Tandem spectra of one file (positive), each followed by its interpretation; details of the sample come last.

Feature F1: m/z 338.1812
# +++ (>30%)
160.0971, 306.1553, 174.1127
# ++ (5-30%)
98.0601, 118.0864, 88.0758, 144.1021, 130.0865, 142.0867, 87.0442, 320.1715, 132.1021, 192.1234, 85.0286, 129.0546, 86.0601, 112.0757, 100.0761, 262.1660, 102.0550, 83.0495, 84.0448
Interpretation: Not annotated. RT 0.9 min.

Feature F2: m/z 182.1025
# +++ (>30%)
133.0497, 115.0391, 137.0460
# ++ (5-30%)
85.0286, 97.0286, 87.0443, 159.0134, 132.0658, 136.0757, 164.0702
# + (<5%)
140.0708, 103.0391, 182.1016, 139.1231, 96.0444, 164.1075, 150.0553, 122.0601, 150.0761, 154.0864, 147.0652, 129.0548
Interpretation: Ion C6H16NO5+, likely [M+NH4]+ of C6H12O5; structure open. RT 0.9 min.
Peak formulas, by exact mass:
  182.1016 precursor
  133.0497 C5H9O4+ (loss of CH7NO)
  115.0391 C5H7O3+ (loss of CH9NO2)
  103.0391 C4H7O3+ (loss of C2H9NO2)
  97.0286 C5H5O2+ (loss of CH11NO3)
  87.0443 C4H7O2+ (loss of C2H9NO3)
  85.0286 C4H5O2+ (loss of C2H11NO3)

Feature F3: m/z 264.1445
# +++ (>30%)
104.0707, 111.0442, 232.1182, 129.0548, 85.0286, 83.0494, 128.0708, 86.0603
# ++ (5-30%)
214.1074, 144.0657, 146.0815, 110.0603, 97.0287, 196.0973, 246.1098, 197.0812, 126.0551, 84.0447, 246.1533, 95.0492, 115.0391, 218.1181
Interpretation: Ion C11H22NO6+, likely [M+H]+ of C11H21NO6; structure open. RT 1.1 min.
Peak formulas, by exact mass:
  232.1182 C10H18NO5+ (loss of CH4O)
  214.1074 C10H16NO4+ (loss of CH6O2)
  197.0812 C10H13O4+ (loss of CH9NO2)
  196.0973 C10H14NO3+ (loss of CH8O3)
  146.0815 C6H12NO3+
  144.0657 C6H10NO3+
  129.0548 C6H9O3+
  128.0708 C6H10NO2+
  126.0551 C6H8NO2+
  115.0391 C5H7O3+
  111.0442 C6H7O2+
  110.0603 C6H8NO+
  104.0707 C4H10NO2+
  97.0287 C5H5O2+
  95.0492 C6H7O+
  86.0603 C4H8NO+
  85.0286 C4H5O2+
  84.0447 C4H6NO+
  83.0494 C5H7O+

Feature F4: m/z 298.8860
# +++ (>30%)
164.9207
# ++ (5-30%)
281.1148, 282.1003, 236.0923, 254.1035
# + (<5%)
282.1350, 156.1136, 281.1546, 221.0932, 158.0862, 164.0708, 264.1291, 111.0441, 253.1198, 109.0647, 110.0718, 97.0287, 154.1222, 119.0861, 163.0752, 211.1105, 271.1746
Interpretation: Unknown. RT 0.8 min.

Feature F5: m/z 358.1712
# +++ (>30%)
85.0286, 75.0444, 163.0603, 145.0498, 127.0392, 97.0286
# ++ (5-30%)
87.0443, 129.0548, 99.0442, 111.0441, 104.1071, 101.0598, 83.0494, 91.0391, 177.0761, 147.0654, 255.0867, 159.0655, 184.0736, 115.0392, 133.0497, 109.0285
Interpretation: Ion C13H28NO10+, likely [M+NH4]+ of C13H24O10; structure open. RT 1.0 min.
Peak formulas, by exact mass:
  255.0867 C12H15O6+
  184.0736 C9H12O4+•
  177.0761 C7H13O5+
  163.0603 C6H11O5+
  159.0655 C7H11O4+
  147.0654 C6H11O4+
  145.0498 C6H9O4+
  133.0497 C5H9O4+
  129.0548 C6H9O3+
  127.0392 C6H7O3+
  115.0392 C5H7O3+
  111.0441 C6H7O2+
  109.0285 C6H5O2+
  101.0598 C5H9O2+
  99.0442 C5H7O2+
  97.0286 C5H5O2+
  91.0391 C3H7O3+
  87.0443 C4H7O2+
  85.0286 C4H5O2+
  83.0494 C5H7O+
  75.0444 C3H7O2+

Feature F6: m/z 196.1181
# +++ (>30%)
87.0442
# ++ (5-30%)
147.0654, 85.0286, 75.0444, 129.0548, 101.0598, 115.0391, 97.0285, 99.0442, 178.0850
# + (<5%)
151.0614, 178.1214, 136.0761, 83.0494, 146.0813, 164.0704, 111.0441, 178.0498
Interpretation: Ion C7H18NO5+, likely [M+NH4]+ of C7H14O5; structure open. RT 1.0 min.
Peak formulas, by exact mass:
  147.0654 C6H11O4+ (loss of CH7NO)
  129.0548 C6H9O3+ (loss of CH9NO2)
  115.0391 C5H7O3+ (loss of C2H11NO2)
  101.0598 C5H9O2+ (loss of C2H9NO3)
  99.0442 C5H7O2+ (loss of C2H11NO3)
  97.0285 C5H5O2+ (loss of C2H13NO3)
  87.0442 C4H7O2+
  85.0286 C4H5O2+
  75.0444 C3H7O2+
Ranked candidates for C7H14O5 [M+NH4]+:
  4% 2-(dimethoxymethyl)oxolane-3,4-diol, COC(OC)C1OCC(O)C1O
  3% 5-(hydroxymethyl)-2,4-dimethoxyoxolan-3-ol, COC1OC(CO)C(OC)C1O
  3% 2-(hydroxymethyl)-4,5-dimethoxyoxolan-3-ol, COC1OC(CO)C(O)C1OC
  90% not listed

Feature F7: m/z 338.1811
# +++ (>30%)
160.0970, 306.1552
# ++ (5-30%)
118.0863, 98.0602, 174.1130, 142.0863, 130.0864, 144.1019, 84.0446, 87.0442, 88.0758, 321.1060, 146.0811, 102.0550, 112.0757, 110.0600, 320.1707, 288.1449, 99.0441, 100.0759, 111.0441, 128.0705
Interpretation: The ion is C14H28NO8+. RT 1.0 min.
Peak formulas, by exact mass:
  320.1707 C14H26NO7+ (loss of H2O)
  306.1552 C13H24NO7+ (loss of CH4O)
  288.1449 C13H22NO6+ (loss of CH6O2)
  174.1130 C8H16NO3+
  160.0970 C7H14NO3+
  146.0811 C6H12NO3+
  144.1019 C7H14NO2+
  142.0863 C7H12NO2+
  130.0864 C6H12NO2+
  128.0705 C6H10NO2+
  118.0863 C5H12NO2+
  112.0757 C6H10NO+
  111.0441 C6H7O2+
  110.0600 C6H8NO+
  102.0550 C4H8NO2+
  100.0759 C5H10NO+
  99.0441 C5H7O2+
  98.0602 C5H8NO+
  88.0758 C4H10NO+
  87.0442 C4H7O2+
  84.0446 C4H6NO+

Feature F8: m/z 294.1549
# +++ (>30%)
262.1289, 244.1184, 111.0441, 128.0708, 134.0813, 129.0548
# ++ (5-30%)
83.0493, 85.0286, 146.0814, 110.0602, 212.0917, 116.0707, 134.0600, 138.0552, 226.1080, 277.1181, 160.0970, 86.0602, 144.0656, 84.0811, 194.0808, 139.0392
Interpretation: The ion is C12H24NO7+. RT 1.1 min.
Peak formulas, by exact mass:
  262.1289 C11H20NO6+ (loss of CH4O)
  244.1184 C11H18NO5+ (loss of CH6O2)
  226.1080 C11H16NO4+ (loss of CH8O3)
  212.0917 C10H14NO4+ (loss of C2H10O3)
  194.0808 C10H12NO3+
  160.0970 C7H14NO3+
  146.0814 C6H12NO3+
  144.0656 C6H10NO3+
  139.0392 C7H7O3+
  138.0552 C7H8NO2+
  134.0813 C5H12NO3+
  134.0600 C8H8NO+
  129.0548 C6H9O3+
  128.0708 C6H10NO2+
  116.0707 C5H10NO2+
  111.0441 C6H7O2+
  110.0602 C6H8NO+
  86.0602 C4H8NO+
  85.0286 C4H5O2+
  84.0811 C5H10N+
  83.0493 C5H7O+

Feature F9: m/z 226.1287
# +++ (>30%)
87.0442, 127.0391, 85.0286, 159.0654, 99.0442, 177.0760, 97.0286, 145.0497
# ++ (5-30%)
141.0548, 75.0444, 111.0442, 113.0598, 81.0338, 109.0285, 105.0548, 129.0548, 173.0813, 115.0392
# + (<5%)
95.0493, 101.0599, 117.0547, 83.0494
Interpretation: Ion C8H20NO6+, likely [M+NH4]+ of C8H16O6; structure open. Likely class: Organooxygen compounds. RT 0.9 min.
Peak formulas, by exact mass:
  177.0760 C7H13O5+ (loss of CH7NO)
  173.0813 C8H13O4+ (loss of 2 H2O + NH3)
  159.0654 C7H11O4+ (loss of CH9NO2)
  145.0497 C6H9O4+ (loss of C2H11NO2)
  141.0548 C7H9O3+ (loss of CH11NO3)
  129.0548 C6H9O3+ (loss of C2H11NO3)
  127.0391 C6H7O3+ (loss of C2H13NO3)
  117.0547 C5H9O3+
  115.0392 C5H7O3+
  113.0598 C6H9O2+
  111.0442 C6H7O2+
  109.0285 C6H5O2+
  105.0548 C4H9O3+
  101.0599 C5H9O2+
  99.0442 C5H7O2+
  97.0286 C5H5O2+
  95.0493 C6H7O+
  87.0442 C4H7O2+
  85.0286 C4H5O2+
  81.0338 C5H5O+
  75.0444 C3H7O2+

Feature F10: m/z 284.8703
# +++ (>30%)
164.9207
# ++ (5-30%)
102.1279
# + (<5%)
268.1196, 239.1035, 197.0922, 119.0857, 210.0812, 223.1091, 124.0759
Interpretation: No confident match or formula. RT 0.8 min.

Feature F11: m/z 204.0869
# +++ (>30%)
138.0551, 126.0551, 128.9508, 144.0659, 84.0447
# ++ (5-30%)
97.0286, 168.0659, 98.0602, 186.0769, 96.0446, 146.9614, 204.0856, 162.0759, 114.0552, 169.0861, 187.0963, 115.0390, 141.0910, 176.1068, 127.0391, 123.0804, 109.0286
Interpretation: The ion is C8H14NO5+. May be an in-source fragment. RT 0.9 min.
Peak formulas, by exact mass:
  204.0856 precursor
  186.0769 C8H12NO4+ (loss of H2O)
  168.0659 C8H10NO3+ (loss of 2 H2O)
  162.0759 C6H12NO4+ (loss of C2H2O)
  144.0659 C6H10NO3+ (loss of C2H4O2)
  138.0551 C7H8NO2+ (loss of CH6O3)
  127.0391 C6H7O3+ (loss of C2H7NO2)
  126.0551 C6H8NO2+ (loss of C2H6O3)
  115.0390 C5H7O3+ (loss of C3H7NO2)
  114.0552 C5H8NO2+ (loss of C3H6O3)
  109.0286 C6H5O2+ (loss of C2H9NO3)
  98.0602 C5H8NO+
  97.0286 C5H5O2+
  96.0446 C5H6NO+
  84.0447 C4H6NO+

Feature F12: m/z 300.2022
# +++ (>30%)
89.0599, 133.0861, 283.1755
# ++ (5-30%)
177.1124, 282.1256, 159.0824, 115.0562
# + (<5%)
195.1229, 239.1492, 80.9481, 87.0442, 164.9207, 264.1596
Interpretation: [M+NH4]+ of C12H26O7: Hexaethylene glycol, OCCOCCOCCOCCOCCOCCO. Likely class: Organooxygen compounds. RT 0.7 min.
Peak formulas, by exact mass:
  283.1755 C12H27O7+ (loss of NH3)
  133.0861 C6H13O3+ (piece *CCOCCOCCO)
  89.0599 C4H9O2+ (piece *CCOCCO)
Ranked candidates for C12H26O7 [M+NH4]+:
  93% Hexaethylene glycol, OCCOCCOCCOCCOCCOCCO
  7% not listed

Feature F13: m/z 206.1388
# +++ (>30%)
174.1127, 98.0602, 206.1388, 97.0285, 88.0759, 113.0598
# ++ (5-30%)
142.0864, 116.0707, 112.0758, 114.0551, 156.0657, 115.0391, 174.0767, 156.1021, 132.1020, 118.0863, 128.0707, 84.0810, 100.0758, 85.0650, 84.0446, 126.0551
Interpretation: The ion is C9H20NO4+. RT 0.9 min.
Peak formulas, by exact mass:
  206.1388 precursor
  174.1127 C8H16NO3+ (loss of CH4O)
  156.1021 C8H14NO2+ (loss of CH6O2)
  142.0864 C7H12NO2+ (loss of C2H8O2)
  132.1020 C6H14NO2+ (loss of C3H6O2)
  128.0707 C6H10NO2+ (loss of C3H10O2)
  126.0551 C6H8NO2+ (loss of C3H12O2)
  118.0863 C5H12NO2+ (loss of C4H8O2)
  116.0707 C5H10NO2+ (loss of C4H10O2)
  113.0598 C6H9O2+ (loss of C3H11NO2)
  112.0758 C6H10NO+ (loss of C3H10O3)
  100.0758 C5H10NO+
  98.0602 C5H8NO+
  97.0285 C5H5O2+
  88.0759 C4H10NO+
  85.0650 C5H9O+
  84.0810 C5H10N+
  84.0446 C4H6NO+

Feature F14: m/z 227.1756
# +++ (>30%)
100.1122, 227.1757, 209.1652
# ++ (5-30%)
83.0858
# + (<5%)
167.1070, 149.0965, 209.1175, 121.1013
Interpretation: The ion is C12H23N2O2+. RT 0.9 min.
Peak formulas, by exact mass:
  227.1757 precursor
  209.1652 C12H21N2O+ (loss of H2O)
  100.1122 C6H14N+
  83.0858 C6H11+

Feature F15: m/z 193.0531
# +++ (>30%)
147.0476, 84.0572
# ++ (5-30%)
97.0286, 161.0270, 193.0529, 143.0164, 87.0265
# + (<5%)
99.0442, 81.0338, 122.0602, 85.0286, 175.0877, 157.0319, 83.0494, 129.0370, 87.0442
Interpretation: Ion C7H13O4S+, likely [M+H]+ of C7H12O4S; structure open. RT 1.0 min.
Peak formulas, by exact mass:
  193.0529 precursor
  161.0270 C6H9O3S+ (loss of CH4O)
  147.0476 C6H11O2S+ (loss of CH2O2)
  143.0164 C6H7O2S+ (loss of CH6O2)
  97.0286 C5H5O2+ (loss of C2H8O2S)
  87.0265 C4H7S+

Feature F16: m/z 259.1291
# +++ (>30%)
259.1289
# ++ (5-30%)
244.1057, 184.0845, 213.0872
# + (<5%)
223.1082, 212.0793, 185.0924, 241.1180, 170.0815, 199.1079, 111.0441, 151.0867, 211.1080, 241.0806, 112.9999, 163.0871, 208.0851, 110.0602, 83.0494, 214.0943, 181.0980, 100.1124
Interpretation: Ion C11H19N2O5+, likely [M+H]+ of C11H18N2O5; structure open. RT 0.9 min.
Peak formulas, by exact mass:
  259.1289 precursor
  244.1057 C10H16N2O5+•
  241.1180 C11H17N2O4+ (loss of H2O)
  223.1082 C11H15N2O3+ (loss of 2 H2O)
  213.0872 C9H13N2O4+ (loss of C2H6O)
  212.0793 C9H12N2O4+•
  211.1080 C10H15N2O3+ (loss of CH4O2)
  199.1079 C9H15N2O3+ (loss of C2H4O2)
  185.0924 C8H13N2O3+ (loss of C3H6O2)
  184.0845 C8H12N2O3+•
  170.0815 C8H12NO3+ (loss of C3H7NO2)
  163.0871 C9H11N2O+ (loss of C2H8O4)
  151.0867 C8H11N2O+
  111.0441 C6H7O2+
Ranked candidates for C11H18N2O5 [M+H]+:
  29% aplysiapalythine C, CN=C1CC(O)(CO)CC(NCC(=O)O)=C1OC
  6% COC1=C(NC=C(O)CO)CC(O)(CO)CC1=N (in silico)
  65% not listed

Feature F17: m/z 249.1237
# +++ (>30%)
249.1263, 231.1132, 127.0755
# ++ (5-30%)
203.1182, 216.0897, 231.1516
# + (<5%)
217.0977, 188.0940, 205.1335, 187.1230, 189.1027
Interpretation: Not annotated. RT 0.7 min.

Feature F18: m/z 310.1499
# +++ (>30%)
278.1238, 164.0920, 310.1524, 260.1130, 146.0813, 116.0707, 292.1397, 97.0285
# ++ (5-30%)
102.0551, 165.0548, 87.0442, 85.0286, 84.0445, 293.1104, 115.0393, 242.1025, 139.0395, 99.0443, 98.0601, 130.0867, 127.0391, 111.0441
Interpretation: No confident match or formula. RT 0.9 min.

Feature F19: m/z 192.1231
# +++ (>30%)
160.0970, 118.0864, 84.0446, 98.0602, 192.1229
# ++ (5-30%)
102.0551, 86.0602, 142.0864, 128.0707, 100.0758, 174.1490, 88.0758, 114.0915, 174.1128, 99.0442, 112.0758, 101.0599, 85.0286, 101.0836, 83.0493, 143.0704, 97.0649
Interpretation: The ion is C8H18NO4+. Likely class: Organooxygen compounds. RT 0.9 min.
Peak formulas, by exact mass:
  192.1229 precursor
  174.1128 C8H16NO3+ (loss of H2O)
  160.0970 C7H14NO3+ (loss of CH4O)
  143.0704 C7H11O3+ (loss of CH7NO)
  142.0864 C7H12NO2+ (loss of CH6O2)
  128.0707 C6H10NO2+ (loss of C2H8O2)
  118.0864 C5H12NO2+ (loss of C3H6O2)
  114.0915 C6H12NO+ (loss of C2H6O3)
  112.0758 C6H10NO+ (loss of C2H8O3)
  102.0551 C4H8NO2+ (loss of C4H10O2)
  101.0599 C5H9O2+ (loss of C3H9NO2)
  100.0758 C5H10NO+ (loss of C3H8O3)
  99.0442 C5H7O2+ (loss of C3H11NO2)
  98.0602 C5H8NO+ (loss of C3H10O3)
  97.0649 C6H9O+ (loss of C2H9NO3)
  88.0758 C4H10NO+
  86.0602 C4H8NO+
  85.0286 C4H5O2+
  84.0446 C4H6NO+
  83.0493 C5H7O+

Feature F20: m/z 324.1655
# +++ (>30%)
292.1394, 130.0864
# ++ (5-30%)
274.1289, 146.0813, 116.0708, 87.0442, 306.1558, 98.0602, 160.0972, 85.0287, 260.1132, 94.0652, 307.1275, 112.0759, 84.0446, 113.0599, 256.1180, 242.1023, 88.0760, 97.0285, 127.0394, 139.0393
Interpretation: The ion is C13H26NO8+. Likely class: Organooxygen compounds. RT 0.9 min.
Peak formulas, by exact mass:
  306.1558 C13H24NO7+ (loss of H2O)
  292.1394 C12H22NO7+ (loss of CH4O)
  274.1289 C12H20NO6+ (loss of CH6O2)
  260.1132 C11H18NO6+ (loss of C2H8O2)
  256.1180 C12H18NO5+ (loss of CH8O3)
  242.1023 C11H16NO5+ (loss of C2H10O3)
  160.0972 C7H14NO3+
  146.0813 C6H12NO3+
  139.0393 C7H7O3+
  130.0864 C6H12NO2+
  127.0394 C6H7O3+
  116.0708 C5H10NO2+
  113.0599 C6H9O2+
  112.0759 C6H10NO+
  98.0602 C5H8NO+
  97.0285 C5H5O2+
  94.0652 C6H8N+
  88.0760 C4H10NO+
  87.0442 C4H7O2+
  85.0287 C4H5O2+
  84.0446 C4H6NO+

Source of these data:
Source given for the study: Ocean Environmental Samples
Instrument: Q Exactive
Method: Q Exactive
Project: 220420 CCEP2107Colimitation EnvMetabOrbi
Tags: Ocean
